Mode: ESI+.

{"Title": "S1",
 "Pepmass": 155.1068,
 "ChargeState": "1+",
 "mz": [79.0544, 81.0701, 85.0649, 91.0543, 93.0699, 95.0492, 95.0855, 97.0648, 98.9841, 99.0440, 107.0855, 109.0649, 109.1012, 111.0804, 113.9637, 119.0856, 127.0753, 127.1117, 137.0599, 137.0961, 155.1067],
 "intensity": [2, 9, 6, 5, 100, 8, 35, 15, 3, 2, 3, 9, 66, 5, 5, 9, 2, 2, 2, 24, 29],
 "assignment": ["", "C6H9+", "C5H9O+", "C7H7+", "C7H9+", "C6H7O+", "C7H11+", "C6H9O+", "", "", "", "C7H9O+", "C8H13+", "C7H11O+", "", "C9H11+", "", "", "", "C9H13O+", "C9H15O2+ precursor"]}
Call: Ion formula C9H15O2+; adduct and structure open. Estimated probability 1.00. Retention 5.1 min.

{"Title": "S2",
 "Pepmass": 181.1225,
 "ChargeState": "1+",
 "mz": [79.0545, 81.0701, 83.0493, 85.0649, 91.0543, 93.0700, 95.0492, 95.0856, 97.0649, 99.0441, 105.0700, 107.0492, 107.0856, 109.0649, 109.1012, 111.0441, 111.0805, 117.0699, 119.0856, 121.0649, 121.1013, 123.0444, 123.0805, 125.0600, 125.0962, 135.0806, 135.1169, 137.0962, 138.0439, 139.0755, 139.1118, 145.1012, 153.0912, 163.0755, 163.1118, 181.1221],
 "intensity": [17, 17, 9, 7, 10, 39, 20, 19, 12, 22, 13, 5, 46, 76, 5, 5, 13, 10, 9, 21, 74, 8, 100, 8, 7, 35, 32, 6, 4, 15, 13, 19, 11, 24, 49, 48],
 "assignment": ["C6H7+", "C6H9+", "C5H7O+", "C5H9O+", "C7H7+", "C7H9+", "C6H7O+", "C7H11+", "C6H9O+", "C5H7O2+", "C8H9+", "C7H7O+", "C8H11+", "C7H9O+", "C8H13+", "C6H7O2+", "C7H11O+", "C9H9+", "C9H11+", "C8H9O+", "", "C7H7O2+", "", "C7H9O2+", "C8H13O+", "C9H11O+", "C10H15+", "C9H13O+", "", "C8H11O2+", "C9H15O+", "C11H13+", "C9H13O2+", "", "C11H15O+", "C11H17O2+ precursor"]}
Call: Ion formula C11H17O2+; adduct and structure open. Estimated probability 1.00. Retention 5.2 min.

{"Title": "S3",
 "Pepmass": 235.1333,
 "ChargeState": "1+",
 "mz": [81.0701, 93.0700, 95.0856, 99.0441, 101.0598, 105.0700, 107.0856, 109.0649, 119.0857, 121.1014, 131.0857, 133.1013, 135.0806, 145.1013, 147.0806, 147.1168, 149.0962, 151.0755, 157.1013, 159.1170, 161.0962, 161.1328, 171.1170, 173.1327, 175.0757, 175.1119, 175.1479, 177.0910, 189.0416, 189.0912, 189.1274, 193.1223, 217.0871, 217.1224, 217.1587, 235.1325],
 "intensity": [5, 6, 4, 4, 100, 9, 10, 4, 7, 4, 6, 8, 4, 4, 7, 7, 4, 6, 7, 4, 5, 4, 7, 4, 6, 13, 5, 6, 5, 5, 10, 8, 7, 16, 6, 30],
 "assignment": ["C6H9+", "C7H9+", "", "C5H7O2+", "C5H9O2+", "C8H9+", "C8H11+", "C7H9O+", "C9H11+", "", "C10H11+", "", "C9H11O+", "C11H13+", "C10H11O+", "C11H15+", "", "C9H11O2+", "C12H13+", "C12H15+", "C11H13O+", "", "C13H15+", "", "C11H11O2+", "C12H15O+", "", "C11H13O2+", "", "C12H13O2+", "C13H17O+", "C12H17O2+", "", "C14H17O2+", "", "C14H19O3+ precursor"]}
Call: Ion formula C14H19O3+; adduct and structure open. Estimated probability 1.00. Retention 5.2 min.

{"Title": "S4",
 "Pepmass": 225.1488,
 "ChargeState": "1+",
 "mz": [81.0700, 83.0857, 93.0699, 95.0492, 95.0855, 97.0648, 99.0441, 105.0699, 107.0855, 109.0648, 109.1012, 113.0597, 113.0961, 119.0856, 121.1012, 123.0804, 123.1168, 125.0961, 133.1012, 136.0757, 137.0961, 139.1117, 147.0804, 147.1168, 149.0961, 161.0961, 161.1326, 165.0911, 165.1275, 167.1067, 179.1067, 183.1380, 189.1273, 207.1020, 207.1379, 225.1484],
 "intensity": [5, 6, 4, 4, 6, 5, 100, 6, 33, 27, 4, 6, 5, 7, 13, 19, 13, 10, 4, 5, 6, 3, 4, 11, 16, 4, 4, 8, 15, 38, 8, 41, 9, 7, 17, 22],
 "assignment": ["C6H9+", "C6H11+", "C7H9+", "", "C7H11+", "C6H9O+", "C5H7O2+", "C8H9+", "C8H11+", "C7H9O+", "", "C6H9O2+", "C7H13O+", "C9H11+", "", "", "C9H15+", "C8H13O+", "", "", "C9H13O+", "", "", "C11H15+", "C10H13O+", "C11H13O+", "C12H17+", "C10H13O2+", "C11H17O+", "C10H15O2+", "C11H15O2+", "C11H19O2+", "C13H17O+", "", "C13H19O2+", "C13H21O3+ precursor"]}
Call: Ion formula C13H21O3+; adduct and structure open. Estimated probability 1.00. Retention 5.2 min.

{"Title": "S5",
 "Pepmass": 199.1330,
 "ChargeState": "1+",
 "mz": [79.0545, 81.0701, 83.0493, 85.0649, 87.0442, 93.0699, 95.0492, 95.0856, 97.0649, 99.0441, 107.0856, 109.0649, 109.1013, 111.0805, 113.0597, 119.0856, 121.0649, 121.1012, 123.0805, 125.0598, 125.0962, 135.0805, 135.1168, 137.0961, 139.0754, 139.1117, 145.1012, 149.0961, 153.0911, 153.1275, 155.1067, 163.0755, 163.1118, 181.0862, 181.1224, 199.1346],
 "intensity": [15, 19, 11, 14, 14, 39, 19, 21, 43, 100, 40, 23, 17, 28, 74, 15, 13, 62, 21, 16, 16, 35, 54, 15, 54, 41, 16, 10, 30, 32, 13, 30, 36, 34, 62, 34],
 "assignment": ["C6H7+", "C6H9+", "C5H7O+", "C5H9O+", "C4H7O2+", "C7H9+", "C6H7O+", "C7H11+", "C6H9O+", "C5H7O2+", "C8H11+", "C7H9O+", "C8H13+", "C7H11O+", "C6H9O2+", "C9H11+", "C8H9O+", "", "", "C7H9O2+", "C8H13O+", "C9H11O+", "C10H15+", "C9H13O+", "C8H11O2+", "C9H15O+", "C11H13+", "C10H13O+", "C9H13O2+", "C10H17O+", "C9H15O2+", "", "C11H15O+", "", "C11H17O2+", "C11H19O3+ precursor"]}
Call: Ion formula C11H19O3+; adduct and structure open. Estimated probability 1.00. Retention 5.2 min.

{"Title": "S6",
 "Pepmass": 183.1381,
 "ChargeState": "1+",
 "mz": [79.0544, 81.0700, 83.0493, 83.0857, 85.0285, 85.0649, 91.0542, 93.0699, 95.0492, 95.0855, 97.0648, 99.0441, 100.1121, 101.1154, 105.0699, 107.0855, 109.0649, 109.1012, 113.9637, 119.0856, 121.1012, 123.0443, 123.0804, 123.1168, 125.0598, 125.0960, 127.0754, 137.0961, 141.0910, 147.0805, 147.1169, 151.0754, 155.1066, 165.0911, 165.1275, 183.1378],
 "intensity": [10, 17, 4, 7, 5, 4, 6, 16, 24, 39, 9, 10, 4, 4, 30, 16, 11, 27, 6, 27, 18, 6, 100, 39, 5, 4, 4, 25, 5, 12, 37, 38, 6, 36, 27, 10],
 "assignment": ["C6H7+", "C6H9+", "C5H7O+", "C6H11+", "C4H5O2+", "", "C7H7+", "C7H9+", "C6H7O+", "C7H11+", "C6H9O+", "C5H7O2+", "", "", "C8H9+", "C8H11+", "C7H9O+", "C8H13+", "", "C9H11+", "", "", "", "C9H15+", "C7H9O2+", "", "C7H11O2+", "C9H13O+", "C8H13O2+", "", "C11H15+", "", "C9H15O2+", "", "C11H17O+", "C11H19O2+ precursor"]}
Call: Ion formula C11H19O2+; adduct and structure open. Estimated probability 1.00. Co-elutes with S4, which gives this ion as a fragment: possibly formed in the source. Retention 5.2 min.

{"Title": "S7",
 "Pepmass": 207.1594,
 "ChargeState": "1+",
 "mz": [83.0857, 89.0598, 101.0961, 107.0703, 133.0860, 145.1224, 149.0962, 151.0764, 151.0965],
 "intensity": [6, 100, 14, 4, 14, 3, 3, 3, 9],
 "assignment": ["C6H11+", "C4H9O2+ (piece *CCOCCO)", "C6H13O+ (piece *CCOCCCC)", "", "", "", "", "", "C6H15O4+ (piece *OCCOCCOCCO)"]}
Call: Best structure, with high confidence: Triethylene glycol monobutyl ether, CCCCOCCOCCOCCO (C10H22O4, [M+H]+). Estimated probability 0.98. Retention 5.2 min.
Chance of each structure for C10H22O4 [M+H]+: Triethylene glycol monobutyl ether, CCCCOCCOCCOCCO, p=0.98; other, p=0.02

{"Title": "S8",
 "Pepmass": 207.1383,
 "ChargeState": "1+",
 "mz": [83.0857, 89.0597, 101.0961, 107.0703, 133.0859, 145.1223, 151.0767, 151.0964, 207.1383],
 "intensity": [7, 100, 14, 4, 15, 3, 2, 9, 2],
 "assignment": ["C6H11+", "", "C6H13O+", "", "", "", "", "", "C13H19O2+ precursor"]}
Call: Ion formula C13H19O2+; adduct and structure open. Estimated probability 1.00. Retention 5.2 min.

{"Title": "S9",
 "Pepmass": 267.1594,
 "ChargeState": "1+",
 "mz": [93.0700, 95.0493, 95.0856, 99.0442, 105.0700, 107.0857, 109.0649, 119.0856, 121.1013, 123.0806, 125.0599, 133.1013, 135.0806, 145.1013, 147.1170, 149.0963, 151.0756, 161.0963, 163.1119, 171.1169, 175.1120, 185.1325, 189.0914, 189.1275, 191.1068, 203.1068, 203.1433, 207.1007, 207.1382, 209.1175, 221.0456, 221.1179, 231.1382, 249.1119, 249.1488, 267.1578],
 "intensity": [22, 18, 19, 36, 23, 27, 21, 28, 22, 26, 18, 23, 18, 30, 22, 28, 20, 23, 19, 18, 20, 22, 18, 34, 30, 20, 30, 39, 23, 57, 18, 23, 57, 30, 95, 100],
 "assignment": ["C7H9+", "C6H7O+", "C7H11+", "C5H7O2+", "C8H9+", "C8H11+", "C7H9O+", "C9H11+", "", "", "C7H9O2+", "", "C9H11O+", "C11H13+", "C11H15+", "C10H13O+", "C9H11O2+", "C11H13O+", "C11H15O+", "C13H15+", "C12H15O+", "C14H17+", "C12H13O2+", "C13H17O+", "C12H15O2+", "C13H15O2+", "C14H19O+", "", "C13H19O2+", "C12H17O3+", "", "C13H17O3+", "C15H19O2+", "", "C15H21O3+", "C15H23O4+ precursor"]}
Call: Ion formula C15H23O4+; adduct and structure open. Estimated probability 1.00. Retention 5.2 min.

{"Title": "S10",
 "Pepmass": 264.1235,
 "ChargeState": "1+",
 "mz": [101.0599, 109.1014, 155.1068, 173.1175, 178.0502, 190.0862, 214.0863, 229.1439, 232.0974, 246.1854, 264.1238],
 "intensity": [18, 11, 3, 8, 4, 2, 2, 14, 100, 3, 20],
 "assignment": ["C5H9O2+", "C8H13+", "", "", "", "", "", "", "C13H14NO3+", "", "C14H18NO4+ precursor"]}
Call: Likely formula C14H17NO4 ([M+H]+, ion C14H18NO4+). Estimated probability 0.75. Retention 5.3 min.

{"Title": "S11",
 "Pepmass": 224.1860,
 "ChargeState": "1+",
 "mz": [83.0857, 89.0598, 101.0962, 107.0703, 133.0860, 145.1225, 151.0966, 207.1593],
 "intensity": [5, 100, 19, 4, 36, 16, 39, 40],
 "assignment": ["C6H11+", "C4H9O2+ (piece *CCOCCO)", "C6H13O+ (piece *CCOCCCC)", "", "", "C8H17O2+ (piece *CCOCCOCCCC)", "C6H15O4+ (piece *OCCOCCOCCO)", "C10H23O4+"]}
Call: Best structure, with high confidence: Triethylene glycol monobutyl ether, CCCCOCCOCCOCCO (C10H22O4, [M+NH4]+). Class: Organooxygen compounds. Estimated probability 0.96. Retention 5.3 min.
Chance of each structure for C10H22O4 [M+NH4]+: Triethylene glycol monobutyl ether, CCCCOCCOCCOCCO, p=0.96; other, p=0.04

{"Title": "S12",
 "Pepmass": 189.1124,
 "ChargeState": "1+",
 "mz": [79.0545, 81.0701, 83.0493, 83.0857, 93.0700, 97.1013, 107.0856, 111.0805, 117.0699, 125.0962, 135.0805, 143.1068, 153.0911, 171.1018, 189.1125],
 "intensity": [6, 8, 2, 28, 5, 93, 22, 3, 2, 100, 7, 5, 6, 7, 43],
 "assignment": ["C6H7+", "C6H9+", "", "C6H11+", "C7H9+", "C7H13+", "C8H11+", "", "", "C8H13O+", "C9H11O+", "C8H15O2+", "C9H13O2+", "C9H15O3+", "C9H17O4+ precursor"]}
Call: Likely formula C9H16O4 ([M+H]+, ion C9H17O4+). Estimated probability 0.96. Retention 5.4 min.
Chance of each structure for C9H16O4 [M+H]+: Azelaic acid, O=C(O)CCCCCCCC(=O)O, p=0.29; 3-ethylheptanedioic acid, CCC(CCCC(=O)O)CC(=O)O, p=0.03; 3,4-dimethylheptanedioic acid, CC(CCC(=O)O)C(C)CC(=O)O, p=0.03; other, p=0.65

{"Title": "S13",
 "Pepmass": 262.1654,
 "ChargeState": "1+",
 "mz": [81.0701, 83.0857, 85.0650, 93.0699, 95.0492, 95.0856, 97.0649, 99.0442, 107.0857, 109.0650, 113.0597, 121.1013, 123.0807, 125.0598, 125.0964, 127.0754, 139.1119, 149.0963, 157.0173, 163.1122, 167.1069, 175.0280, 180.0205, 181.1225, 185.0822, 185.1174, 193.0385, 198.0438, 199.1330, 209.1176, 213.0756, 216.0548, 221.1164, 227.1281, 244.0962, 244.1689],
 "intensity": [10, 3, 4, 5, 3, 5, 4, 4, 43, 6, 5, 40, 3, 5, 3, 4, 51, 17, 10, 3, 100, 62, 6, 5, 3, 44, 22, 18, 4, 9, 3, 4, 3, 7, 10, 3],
 "assignment": ["C6H9+", "", "", "C7H9+", "", "C7H11+", "", "", "C8H11+", "C7H9O+", "C6H9O2+", "", "", "C7H9O2+", "", "C7H11O2+", "C9H15O+", "C10H13O+", "", "", "C10H15O2+", "", "", "C11H17O2+", "", "C10H17O3+", "", "", "C11H19O3+", "C12H17O3+", "", "", "", "C12H19O4+", "", ""]}
Call: Likely formula C12H20O5 ([M+NH4]+, ion C12H24NO5+). Estimated probability 0.93. Retention 5.4 min.

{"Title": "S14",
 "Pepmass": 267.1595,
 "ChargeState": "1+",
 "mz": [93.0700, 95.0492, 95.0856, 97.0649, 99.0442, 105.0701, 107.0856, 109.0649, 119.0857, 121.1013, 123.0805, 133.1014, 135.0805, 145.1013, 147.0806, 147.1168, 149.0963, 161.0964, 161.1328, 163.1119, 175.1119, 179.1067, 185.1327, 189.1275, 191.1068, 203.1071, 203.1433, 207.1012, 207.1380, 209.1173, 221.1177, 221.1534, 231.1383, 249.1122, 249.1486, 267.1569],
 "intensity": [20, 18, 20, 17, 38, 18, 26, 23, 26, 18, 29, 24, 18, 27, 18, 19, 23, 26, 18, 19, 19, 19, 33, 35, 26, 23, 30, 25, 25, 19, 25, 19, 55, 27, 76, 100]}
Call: Unknown. Retention 5.4 min.

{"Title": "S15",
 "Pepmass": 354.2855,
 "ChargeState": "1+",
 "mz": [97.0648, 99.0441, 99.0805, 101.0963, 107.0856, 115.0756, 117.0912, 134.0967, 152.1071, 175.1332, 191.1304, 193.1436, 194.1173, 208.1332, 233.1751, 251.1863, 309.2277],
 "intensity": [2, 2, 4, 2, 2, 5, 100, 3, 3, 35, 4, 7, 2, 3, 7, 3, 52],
 "assignment": ["", "", "", "", "", "C6H11O2+", "C6H13O2+", "", "", "C9H19O3+", "", "C9H21O4+", "", "", "", "", "C15H33O6+"]}
Call: Likely formula C17H36O6 ([M+NH4]+, ion C17H40NO6+). Class: Organooxygen compounds. Estimated probability 0.96. Retention 5.4 min.
Chance of each structure for C17H36O6 [M+NH4]+: CCOCC(C)OCC(C)OCC(C)OCC(C)OCC(C)O, p=0.43; CCOC(C)COC(C)COC(C)COC(C)COC(C)CO, p=0.11; CCOCCCOCCCOCCCOCCCOCCCO (in silico), p=0.03; other, p=0.43

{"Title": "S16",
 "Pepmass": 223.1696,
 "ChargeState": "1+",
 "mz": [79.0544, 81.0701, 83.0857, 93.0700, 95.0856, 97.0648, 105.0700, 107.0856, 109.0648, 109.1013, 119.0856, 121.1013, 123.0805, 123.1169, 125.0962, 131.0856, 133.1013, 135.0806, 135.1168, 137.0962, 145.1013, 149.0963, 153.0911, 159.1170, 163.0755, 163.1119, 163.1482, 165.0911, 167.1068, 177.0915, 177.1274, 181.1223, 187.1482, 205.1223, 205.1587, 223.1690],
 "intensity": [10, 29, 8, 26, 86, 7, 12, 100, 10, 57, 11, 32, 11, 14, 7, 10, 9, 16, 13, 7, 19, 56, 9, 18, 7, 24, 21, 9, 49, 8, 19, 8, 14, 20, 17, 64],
 "assignment": ["C6H7+", "C6H9+", "C6H11+", "C7H9+", "C7H11+", "C6H9O+", "C8H9+", "C8H11+", "C7H9O+", "C8H13+", "C9H11+", "", "", "C9H15+", "C8H13O+", "", "", "C9H11O+", "C10H15+", "C9H13O+", "C11H13+", "C10H13O+", "C9H13O2+", "C12H15+", "", "C11H15O+", "C12H19+", "C10H13O2+", "C10H15O2+", "", "C12H17O+", "C11H17O2+", "C14H19+", "", "C14H21O+", "C14H23O2+ precursor"]}
Call: Ion formula C14H23O2+; adduct and structure open. Estimated probability 1.00. Retention 5.4 min.

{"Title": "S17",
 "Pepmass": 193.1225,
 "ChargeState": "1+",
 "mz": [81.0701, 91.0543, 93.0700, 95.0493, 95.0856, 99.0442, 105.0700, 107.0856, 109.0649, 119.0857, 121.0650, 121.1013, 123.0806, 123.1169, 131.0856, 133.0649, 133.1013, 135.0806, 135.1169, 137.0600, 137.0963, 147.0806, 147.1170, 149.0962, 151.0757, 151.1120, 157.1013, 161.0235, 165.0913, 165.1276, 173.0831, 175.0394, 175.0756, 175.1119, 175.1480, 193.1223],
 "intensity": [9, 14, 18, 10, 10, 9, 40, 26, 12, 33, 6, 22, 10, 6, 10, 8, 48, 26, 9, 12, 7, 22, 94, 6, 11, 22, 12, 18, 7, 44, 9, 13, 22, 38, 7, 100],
 "assignment": ["C6H9+", "C7H7+", "C7H9+", "C6H7O+", "C7H11+", "C5H7O2+", "C8H9+", "C8H11+", "C7H9O+", "C9H11+", "C8H9O+", "", "", "C9H15+", "C10H11+", "C9H9O+", "", "C9H11O+", "C10H15+", "C8H9O2+", "C9H13O+", "C10H11O+", "C11H15+", "C10H13O+", "C9H11O2+", "C10H15O+", "C12H13+", "", "C10H13O2+", "C11H17O+", "", "", "", "C12H15O+", "", "C12H17O2+ precursor"]}
Call: Ion formula C12H17O2+; adduct and structure open. Estimated probability 1.00. Retention 5.5 min.

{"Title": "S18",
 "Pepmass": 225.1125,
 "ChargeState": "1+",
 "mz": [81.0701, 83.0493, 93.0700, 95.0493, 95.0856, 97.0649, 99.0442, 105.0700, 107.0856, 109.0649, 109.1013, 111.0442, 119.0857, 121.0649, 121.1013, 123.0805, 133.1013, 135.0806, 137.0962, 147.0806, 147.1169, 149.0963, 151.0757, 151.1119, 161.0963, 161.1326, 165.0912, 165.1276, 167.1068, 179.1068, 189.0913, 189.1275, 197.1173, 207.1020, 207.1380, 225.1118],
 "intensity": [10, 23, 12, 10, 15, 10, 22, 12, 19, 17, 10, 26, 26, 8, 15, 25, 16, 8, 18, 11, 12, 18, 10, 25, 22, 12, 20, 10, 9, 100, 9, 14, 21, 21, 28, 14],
 "assignment": ["C6H9+", "C5H7O+", "C7H9+", "C6H7O+", "C7H11+", "C6H9O+", "C5H7O2+", "C8H9+", "C8H11+", "C7H9O+", "C8H13+", "C6H7O2+", "C9H11+", "C8H9O+", "", "", "", "C9H11O+", "C9H13O+", "C10H11O+", "C11H15+", "C10H13O+", "C9H11O2+", "C10H15O+", "C11H13O+", "", "C10H13O2+", "", "C10H15O2+", "C11H15O2+", "C12H13O2+", "", "C11H17O3+", "C12H15O3+", "", "C12H17O4+ precursor"]}
Call: Likely formula C12H16O4 ([M+H]+, ion C12H17O4+). Estimated probability 0.88. Retention 5.5 min.

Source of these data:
Source given for the study: environmental samples
Mass spectrometer: Q Exactive
Study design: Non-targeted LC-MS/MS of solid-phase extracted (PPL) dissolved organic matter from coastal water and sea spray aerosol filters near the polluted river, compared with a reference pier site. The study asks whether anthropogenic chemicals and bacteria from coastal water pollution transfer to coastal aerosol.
Material: aerosol filter extract
Title: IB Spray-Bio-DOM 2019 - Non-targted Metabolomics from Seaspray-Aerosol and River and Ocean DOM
